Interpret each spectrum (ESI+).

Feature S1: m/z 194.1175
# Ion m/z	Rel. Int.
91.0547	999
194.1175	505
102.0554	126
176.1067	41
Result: The ion is C11H16NO2+. Estimated probability 0.99. tR 112 s.
Annotated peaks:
  91.0547: C7H7+
  102.0554: C4H8NO2+ (C7H8 lost)
  176.1067: C11H14NO+ (H2O lost)
  194.1175: C11H16NO2+ precursor

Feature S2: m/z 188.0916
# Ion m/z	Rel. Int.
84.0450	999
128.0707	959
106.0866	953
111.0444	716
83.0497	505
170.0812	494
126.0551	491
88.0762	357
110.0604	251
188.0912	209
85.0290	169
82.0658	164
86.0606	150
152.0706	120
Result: The ion is C8H14NO4+. May be an in-source fragment. Estimated probability 1.00. tR 106 s.
Annotated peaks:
  82.0658: C5H8N+
  83.0497: C5H7O+
  84.0450: C4H6NO+
  85.0290: C4H5O2+
  86.0606: C4H8NO+
  88.0762: C4H10NO+
  106.0866: C4H12NO2+ (C4H2O2 lost)
  110.0604: C6H8NO+ (C2H6O3 lost)
  111.0444: C6H7O2+ (C2H7NO2 lost)
  126.0551: C6H8NO2+ (C2H6O2 lost)
  128.0707: C6H10NO2+ (C2H4O2 lost)
  152.0706: C8H10NO2+ (2 H2O lost)
  170.0812: C8H12NO3+ (H2O lost)
  188.0912: C8H14NO4+ precursor

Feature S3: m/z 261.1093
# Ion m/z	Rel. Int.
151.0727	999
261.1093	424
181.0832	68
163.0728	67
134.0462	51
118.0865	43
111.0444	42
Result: The ion is best explained as C11H13N6O2+. tR 138 s.
Annotated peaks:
  111.0444: C6H7O2+
  134.0462: C5H4N5+
  163.0728: C6H7N6+ (C5H6O2 lost)
  181.0832: C6H9N6O+ (C5H4O lost)
  261.1093: C11H13N6O2+ precursor

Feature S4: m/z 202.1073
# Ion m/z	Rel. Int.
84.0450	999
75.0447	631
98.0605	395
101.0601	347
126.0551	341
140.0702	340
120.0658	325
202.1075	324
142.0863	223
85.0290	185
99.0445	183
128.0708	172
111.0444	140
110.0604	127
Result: The ion is C9H16NO4+. Estimated probability 1.00. tR 104 s.
Annotated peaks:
  75.0447: C3H7O2+
  84.0450: C4H6NO+
  85.0290: C4H5O2+
  98.0605: C5H8NO+
  99.0445: C5H7O2+
  101.0601: C5H9O2+
  110.0604: C6H8NO+ (C3H8O3 lost)
  111.0444: C6H7O2+ (C3H9NO2 lost)
  120.0658: C4H10NO3+ (C5H6O lost)
  126.0551: C6H8NO2+ (C3H8O2 lost)
  128.0708: C6H10NO2+ (C3H6O2 lost)
  140.0702: C7H10NO2+ (C2H6O2 lost)
  142.0863: C7H12NO2+ (C2H4O2 lost)
  202.1075: C9H16NO4+ precursor

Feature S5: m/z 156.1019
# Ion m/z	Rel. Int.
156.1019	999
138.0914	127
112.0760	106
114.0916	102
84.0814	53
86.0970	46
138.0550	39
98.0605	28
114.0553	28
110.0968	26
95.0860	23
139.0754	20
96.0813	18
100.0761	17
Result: The ion is C8H14NO2+. Estimated probability 0.99. tR 142 s.
Annotated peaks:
  84.0814: C5H10N+ (C3H4O2 lost)
  86.0970: C5H12N+ (C3H2O2 lost)
  95.0860: C7H11+ (CH3NO2 lost)
  96.0813: C6H10N+ (C2H4O2 lost)
  98.0605: C5H8NO+ (C3H6O lost)
  100.0761: C5H10NO+ (C3H4O lost)
  110.0968: C7H12N+ (CH2O2 lost)
  112.0760: C6H10NO+ (C2H4O lost)
  114.0553: C5H8NO2+ (C3H6 lost)
  114.0916: C6H12NO+ (C2H2O lost)
  138.0914: C8H12NO+ (H2O lost)
  139.0754: C8H11O2+ (NH3 lost)
  156.1019: C8H14NO2+ precursor

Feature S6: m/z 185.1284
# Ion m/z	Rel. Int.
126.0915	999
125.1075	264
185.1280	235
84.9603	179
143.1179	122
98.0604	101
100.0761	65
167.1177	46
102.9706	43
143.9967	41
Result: Best ion formula, uncertain: C9H17N2O2+. Estimated probability 0.81. tR 132 s.
Annotated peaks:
  98.0604: C5H8NO+ (C4H9NO lost)
  100.0761: C5H10NO+ (C4H7NO lost)
  125.1075: C7H13N2+ (C2H4O2 lost)
  126.0915: C7H12NO+ (C2H5NO lost)
  143.1179: C7H15N2O+ (C2H2O lost)
  167.1177: C9H15N2O+ (H2O lost)
  185.1280: C9H17N2O2+ precursor

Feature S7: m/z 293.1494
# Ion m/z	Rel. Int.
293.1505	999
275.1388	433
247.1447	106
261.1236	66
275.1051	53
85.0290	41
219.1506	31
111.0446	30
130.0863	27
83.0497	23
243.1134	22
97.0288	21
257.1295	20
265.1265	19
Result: The ion is C15H21N2O4+. Estimated probability 0.93. tR 139 s.
Annotated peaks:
  83.0497: C5H7O+
  85.0290: C4H5O2+
  97.0288: C5H5O2+
  111.0446: C6H7O2+
  130.0863: C6H12NO2+
  243.1134: C14H15N2O2+ (CH6O2 lost)
  247.1447: C14H19N2O2+ (CH2O2 lost)
  261.1236: C14H17N2O3+ (CH4O lost)
  275.1388: C15H19N2O3+ (H2O lost)
  293.1505: C15H21N2O4+ precursor

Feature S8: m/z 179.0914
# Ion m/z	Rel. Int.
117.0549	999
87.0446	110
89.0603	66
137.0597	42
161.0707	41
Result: Ion C7H15O5+, likely [M+H]+ of C7H14O5; structure open. Estimated probability 0.98. tR 125 s.
Candidates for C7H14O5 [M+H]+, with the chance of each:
  2-(2-hydroxyethoxy)ethyl 2-methoxyacetate, COCC(=O)OCCOCCO (17%)
  none of these (83%)
Annotated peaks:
  87.0446: C4H7O2+ (C3H8O3 lost)
  89.0603: C4H9O2+ (C3H6O3 lost)
  117.0549: C5H9O3+ (C2H6O2 lost)

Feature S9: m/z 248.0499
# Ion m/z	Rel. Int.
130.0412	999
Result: Best structure, with high confidence: Emtricitabine, Nc1nc(=O)n(C2CSC(CO)O2)cc1F (C8H10FN3O3S, [M+H]+). Class: Nucleoside and nucleotide analogues. Estimated probability 0.92. tR 125 s.
Candidates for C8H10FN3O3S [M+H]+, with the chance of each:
  Emtricitabine, Nc1nc(=O)n(C2CSC(CO)O2)cc1F (92%)
  none of these (8%)
Annotated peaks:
  130.0412: C4H5FN3O+ (*n1cc(F)c(N)nc1=O)

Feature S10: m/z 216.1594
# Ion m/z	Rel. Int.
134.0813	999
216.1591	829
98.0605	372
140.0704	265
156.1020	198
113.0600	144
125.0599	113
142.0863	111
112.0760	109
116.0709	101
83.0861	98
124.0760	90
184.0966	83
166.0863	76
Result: Ion C11H22NO3+, likely [M+H]+ of C11H21NO3; structure open. Estimated probability 0.99. tR 141 s.
Annotated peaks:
  83.0861: C6H11+
  98.0605: C5H8NO+
  112.0760: C6H10NO+
  113.0600: C6H9O2+
  116.0709: C5H10NO2+
  134.0813: C5H12NO3+ (C6H10 lost)
  142.0863: C7H12NO2+ (C4H10O lost)
  156.1020: C8H14NO2+ (C3H8O lost)
  216.1591: C11H22NO3+ precursor

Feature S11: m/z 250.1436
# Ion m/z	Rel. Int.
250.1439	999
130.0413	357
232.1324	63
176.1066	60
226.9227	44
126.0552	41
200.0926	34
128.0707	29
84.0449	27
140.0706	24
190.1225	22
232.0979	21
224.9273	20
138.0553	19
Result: The ion is C14H20NO3+. Estimated probability 0.99. tR 121 s.
Annotated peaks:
  84.0449: C4H6NO+
  126.0552: C6H8NO2+
  128.0707: C6H10NO2+
  130.0413: C9H6O+•
  138.0553: C7H8NO2+
  140.0706: C7H10NO2+
  176.1066: C11H14NO+ (C3H6O2 lost)
  190.1225: C12H16NO+ (C2H4O2 lost)
  232.1324: C14H18NO2+ (H2O lost)
  250.1439: C14H20NO3+ precursor

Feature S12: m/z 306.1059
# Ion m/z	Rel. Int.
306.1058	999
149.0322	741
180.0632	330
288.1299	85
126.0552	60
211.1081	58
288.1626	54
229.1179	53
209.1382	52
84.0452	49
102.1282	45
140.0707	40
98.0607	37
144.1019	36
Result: Ion C12H17N3NaO5+, likely [M+Na]+ of C12H17N3O5; structure open. Estimated probability 0.98. tR 128 s.
Annotated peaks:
  84.0452: C4H6NO+
  98.0607: C5H8NO+
  126.0552: C6H8NO2+
  140.0707: C7H10NO2+
  144.1019: C7H14NO2+
  149.0322: C5H6N2NaO2+
  180.0632: C7H11NNaO3+
  211.1081: C10H15N2O3+ (C2H2NNaO2 lost)
  229.1179: C10H17N2O4+ (C2NNaO lost)
  306.1058: C12H17N3NaO5+ precursor

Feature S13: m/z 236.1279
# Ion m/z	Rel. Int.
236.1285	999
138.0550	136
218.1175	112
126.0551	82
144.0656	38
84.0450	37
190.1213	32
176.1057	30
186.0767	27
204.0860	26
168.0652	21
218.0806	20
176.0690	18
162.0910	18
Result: The ion is C13H18NO3+. Estimated probability 0.99. tR 117 s.
Annotated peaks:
  84.0450: C4H6NO+
  126.0551: C6H8NO2+
  138.0550: C7H8NO2+ (C6H10O lost)
  144.0656: C6H10NO3+ (C7H8 lost)
  162.0910: C10H12NO+ (C3H6O2 lost)
  168.0652: C8H10NO3+ (C5H8 lost)
  218.1175: C13H16NO2+ (H2O lost)
  236.1285: C13H18NO3+ precursor

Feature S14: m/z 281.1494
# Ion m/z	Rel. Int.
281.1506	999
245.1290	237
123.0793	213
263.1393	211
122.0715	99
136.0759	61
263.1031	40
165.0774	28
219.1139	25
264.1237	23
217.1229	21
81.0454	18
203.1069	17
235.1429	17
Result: The ion is C14H21N2O4+. Estimated probability 1.00. tR 120 s.
Annotated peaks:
  81.0454: C4H5N2+
  136.0759: C8H10NO+
  203.1069: C13H15O2+ (CH6N2O2 lost)
  245.1290: C14H17N2O2+ (2 H2O lost)
  263.1393: C14H19N2O3+ (H2O lost)
  264.1237: C14H18NO4+ (NH3 lost)
  281.1506: C14H21N2O4+ precursor

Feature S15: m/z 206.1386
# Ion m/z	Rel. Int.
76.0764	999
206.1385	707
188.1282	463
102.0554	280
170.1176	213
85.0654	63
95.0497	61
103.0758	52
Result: Neutral formula C9H19NO4 ([M+H]+); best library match Dexpanthenol, SMILES CC(C)(CO)C(O)C(=O)NCCCO. Belongs to Fatty Acyls. tR 109 s.
Annotated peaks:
  76.0764: C3H10NO+
  85.0654: C5H9O+
  95.0497: C6H7O+
  102.0554: C4H8NO2+ (*C(=O)NCCCO)
  103.0758: C5H11O2+ (*C(O)C(C)(C)CO)
  170.1176: C9H16NO2+ (2 H2O lost)
  188.1282: C9H18NO3+ (H2O lost)
  206.1385: C9H20NO4+ precursor

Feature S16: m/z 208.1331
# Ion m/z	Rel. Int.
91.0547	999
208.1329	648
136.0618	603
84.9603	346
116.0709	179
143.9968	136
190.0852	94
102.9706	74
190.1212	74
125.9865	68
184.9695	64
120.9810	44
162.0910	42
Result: The ion is C12H18NO2+. Estimated probability 1.00. tR 121 s.
Annotated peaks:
  91.0547: C7H7+
  116.0709: C5H10NO2+ (C7H8 lost)
  162.0910: C10H12NO+ (C2H6O lost)
  208.1329: C12H18NO2+ precursor

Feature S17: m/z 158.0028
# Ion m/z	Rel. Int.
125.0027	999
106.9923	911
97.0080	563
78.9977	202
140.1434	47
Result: Unassigned. tR 106 s.

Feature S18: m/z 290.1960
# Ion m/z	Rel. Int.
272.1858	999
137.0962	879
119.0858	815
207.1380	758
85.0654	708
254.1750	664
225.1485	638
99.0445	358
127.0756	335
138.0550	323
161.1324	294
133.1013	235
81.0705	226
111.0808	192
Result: The ion is C14H28NO5+. Estimated probability 0.99. tR 140 s.
Annotated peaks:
  81.0705: C6H9+
  85.0654: C5H9O+
  99.0445: C5H7O2+
  111.0808: C7H11O+
  119.0858: C9H11+
  127.0756: C7H11O2+
  137.0962: C9H13O+
  138.0550: C7H8NO2+
  161.1324: C12H17+
  207.1380: C13H19O2+ (CH9NO3 lost)
  225.1485: C13H21O3+ (CH7NO2 lost)
  254.1750: C14H24NO3+ (2 H2O lost)
  272.1858: C14H26NO4+ (H2O lost)

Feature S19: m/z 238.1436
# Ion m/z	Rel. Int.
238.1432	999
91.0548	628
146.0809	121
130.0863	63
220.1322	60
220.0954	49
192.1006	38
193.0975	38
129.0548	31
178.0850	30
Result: The ion is C13H20NO3+. Estimated probability 0.99. tR 127 s.
Annotated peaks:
  91.0548: C7H7+
  129.0548: C6H9O3+
  130.0863: C6H12NO2+
  146.0809: C6H12NO3+ (C7H8 lost)
  238.1432: C13H20NO3+ precursor

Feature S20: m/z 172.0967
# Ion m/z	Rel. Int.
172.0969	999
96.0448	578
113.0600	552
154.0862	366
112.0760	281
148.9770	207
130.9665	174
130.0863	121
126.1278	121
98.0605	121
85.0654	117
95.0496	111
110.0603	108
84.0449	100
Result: The ion is C8H14NO3+. Estimated probability 0.99. tR 132 s.
Annotated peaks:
  84.0449: C4H6NO+ (C4H8O2 lost)
  85.0654: C5H9O+ (C3H5NO2 lost)
  95.0496: C6H7O+ (C2H7NO2 lost)
  96.0448: C5H6NO+ (C3H8O2 lost)
  98.0605: C5H8NO+ (C3H6O2 lost)
  110.0603: C6H8NO+ (C2H6O2 lost)
  112.0760: C6H10NO+ (C2H4O2 lost)
  113.0600: C6H9O2+ (C2H5NO lost)
  130.0863: C6H12NO2+ (C2H2O lost)
  154.0862: C8H12NO2+ (H2O lost)
  172.0969: C8H14NO3+ precursor

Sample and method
Source given for the study: environmental samples
Mass spectrometer: Q Exactive
Preparation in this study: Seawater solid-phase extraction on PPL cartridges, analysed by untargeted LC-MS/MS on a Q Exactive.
Extract: PPL solid-phase extraction
Material: coastal sea water DOM
Dataset: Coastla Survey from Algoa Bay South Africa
